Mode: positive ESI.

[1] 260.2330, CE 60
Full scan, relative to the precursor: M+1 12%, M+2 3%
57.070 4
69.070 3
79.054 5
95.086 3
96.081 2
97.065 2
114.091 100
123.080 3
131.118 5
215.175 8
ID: C13H30N3O2+; most likely C13H26N2O2 as [M+NH4]+. No structure assigned. Estimated probability 0.71. tR 5.0 min.
Peak formulas, by exact mass: 57.070 = C4H9+ | 79.054 = C6H7+ | 114.091 = C6H12NO+ | 131.118 = C6H15N2O+ | 215.175 = C11H23N2O2+ (loss of C2H7N)

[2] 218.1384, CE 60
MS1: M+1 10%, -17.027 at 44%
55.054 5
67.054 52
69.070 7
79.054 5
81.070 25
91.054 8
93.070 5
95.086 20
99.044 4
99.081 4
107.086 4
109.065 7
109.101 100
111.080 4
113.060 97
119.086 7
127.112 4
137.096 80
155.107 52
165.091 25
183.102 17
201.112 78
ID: Ion formula C10H20NO4+; adduct and structure open. Estimated probability 1.00. tR 5.2 min.
Peak formulas, by exact mass: 55.054 = C4H7+ | 67.054 = C5H7+ | 69.070 = C5H9+ | 79.054 = C6H7+ | 81.070 = C6H9+ | 91.054 = C7H7+ | 93.070 = C7H9+ | 95.086 = C7H11+ | 109.065 = C7H9O+ | 109.101 = C8H13+ | 113.060 = C6H9O2+ | 119.086 = C9H11+ (loss of CH9NO4) | 137.096 = C9H13O+ (loss of CH7NO3) | 155.107 = C9H15O2+ (loss of CH5NO2) | 165.091 = C10H13O2+ (loss of 2 H2O + NH3) | 183.102 = C10H15O3+ (loss of H2O + NH3) | 201.112 = C10H17O4+ (loss of NH3)

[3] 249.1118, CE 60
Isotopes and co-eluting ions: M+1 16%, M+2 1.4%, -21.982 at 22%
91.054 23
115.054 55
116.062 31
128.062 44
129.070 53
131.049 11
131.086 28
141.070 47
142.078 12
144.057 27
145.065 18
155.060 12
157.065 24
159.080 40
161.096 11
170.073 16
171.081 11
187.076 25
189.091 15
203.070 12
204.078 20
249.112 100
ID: Ion formula C14H17O4+; adduct and structure open. Estimated probability 1.00. tR 5.1 min.
Peak formulas, by exact mass: 91.054 = C7H7+ | 115.054 = C9H7+ | 116.062 = C9H8+• | 128.062 = C10H8+• | 129.070 = C10H9+ | 131.049 = C9H7O+ | 131.086 = C10H11+ | 141.070 = C11H9+ | 142.078 = C11H10+• | 144.057 = C10H8O+• | 145.065 = C10H9O+ | 157.065 = C11H9O+ (loss of C3H8O3) | 159.080 = C11H11O+ (loss of C3H6O3) | 161.096 = C11H13O+ (loss of C3H4O3) | 170.073 = C12H10O+• | 171.081 = C12H11O+ (loss of C2H6O3) | 187.076 = C12H11O2+ (loss of C2H6O2) | 189.091 = C12H13O2+ (loss of C2H4O2) | 203.070 = C12H11O3+ (loss of C2H6O) | 204.078 = C12H12O3+• | 249.112 = C14H17O4+ (precursor)

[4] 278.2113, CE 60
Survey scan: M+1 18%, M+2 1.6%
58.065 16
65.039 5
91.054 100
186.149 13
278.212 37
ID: C17H28NO2+; most likely C17H28NO2 as [M]+. No structure assigned. Class: Benzene and substituted derivatives. Estimated probability 0.91. tR 5.1 min.
Candidates for C17H28NO2 [M]+, with the chance of each: C[N+](C)(CCCCCCCC(=O)O)Cc1ccccc1 (in silico) 24% | something else 76%
Peak formulas, by exact mass: 58.065 = C3H8N+ | 65.039 = C5H5+ | 91.054 = C7H7+ | 186.149 = C10H20NO2+ (loss of C7H8) | 278.212 = C17H28NO2+ (precursor)

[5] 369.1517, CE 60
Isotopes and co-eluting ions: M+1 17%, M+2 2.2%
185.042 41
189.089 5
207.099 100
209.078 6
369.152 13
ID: C16H26NaO8+; most likely C16H26O8 as [M+Na]+. No structure assigned. Estimated probability 1.00. tR 5.2 min.
Peak formulas, by exact mass: 185.042 = C6H10NaO5+ | 189.089 = C10H14NaO2+ | 207.099 = C10H16NaO3+ | 209.078 = C9H14NaO4+ | 369.152 = C16H26NaO8+ (precursor)

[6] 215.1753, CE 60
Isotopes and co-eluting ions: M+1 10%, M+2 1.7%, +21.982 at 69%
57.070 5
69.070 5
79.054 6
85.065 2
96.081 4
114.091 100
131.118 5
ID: C11H23N2O2+; most likely C11H22N2O2 as [M+H]+. No structure assigned. Class: Fatty Acyls. Estimated probability 0.99. tR 4.9 min.
Candidates for C11H22N2O2 [M+H]+, with the chance of each: 6-(pentanoylamino)hexanamide, CCCCC(=O)NCCCCCC(N)=O 43% | something else 57%
Peak formulas, by exact mass: 57.070 = C4H9+ | 69.070 = C5H9+ | 79.054 = C6H7+ | 114.091 = C6H12NO+ | 131.118 = C6H15N2O+ (loss of C5H8O)

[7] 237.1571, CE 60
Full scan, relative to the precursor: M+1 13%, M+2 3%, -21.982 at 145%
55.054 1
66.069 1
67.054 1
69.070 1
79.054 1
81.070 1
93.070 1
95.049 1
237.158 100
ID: C11H22N2NaO2+; most likely C11H22N2O2 as [M+Na]+. No structure assigned. Another ion of the same compound would help confirm this. Estimated probability 0.92. tR 4.9 min.
Peak formulas, by exact mass: 55.054 = C4H7+ | 67.054 = C5H7+ | 69.070 = C5H9+ | 79.054 = C6H7+ | 81.070 = C6H9+ | 93.070 = C7H9+ | 95.049 = C6H7O+ | 237.158 = C11H22N2NaO2+ (precursor)

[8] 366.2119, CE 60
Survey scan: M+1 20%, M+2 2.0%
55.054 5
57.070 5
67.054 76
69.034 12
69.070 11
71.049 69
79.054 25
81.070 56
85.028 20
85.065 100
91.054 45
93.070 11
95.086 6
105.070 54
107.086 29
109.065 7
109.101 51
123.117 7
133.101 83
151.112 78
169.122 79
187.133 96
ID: C16H32NO8+; most likely C16H28O8 as [M+NH4]+. No structure assigned. Estimated probability 0.98. tR 5.1 min.
Peak formulas, by exact mass: 55.054 = C4H7+ | 57.070 = C4H9+ | 67.054 = C5H7+ | 69.034 = C4H5O+ | 69.070 = C5H9+ | 71.049 = C4H7O+ | 79.054 = C6H7+ | 81.070 = C6H9+ | 85.028 = C4H5O2+ | 85.065 = C5H9O+ | 91.054 = C7H7+ | 93.070 = C7H9+ | 95.086 = C7H11+ | 105.070 = C8H9+ | 107.086 = C8H11+ | 109.065 = C7H9O+ | 109.101 = C8H13+ | 123.117 = C9H15+ | 133.101 = C10H13+ | 151.112 = C10H15O+ | 169.122 = C10H17O2+ | 187.133 = C10H19O3+

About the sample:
Mass spectrometer: Thermo Q Exactive Orbitrap
Preparation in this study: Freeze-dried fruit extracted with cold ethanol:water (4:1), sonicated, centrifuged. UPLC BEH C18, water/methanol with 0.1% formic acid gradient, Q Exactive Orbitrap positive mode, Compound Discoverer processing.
Run type: pooled QC
Method: positive mode, data-dependent top5 MS2
Sample: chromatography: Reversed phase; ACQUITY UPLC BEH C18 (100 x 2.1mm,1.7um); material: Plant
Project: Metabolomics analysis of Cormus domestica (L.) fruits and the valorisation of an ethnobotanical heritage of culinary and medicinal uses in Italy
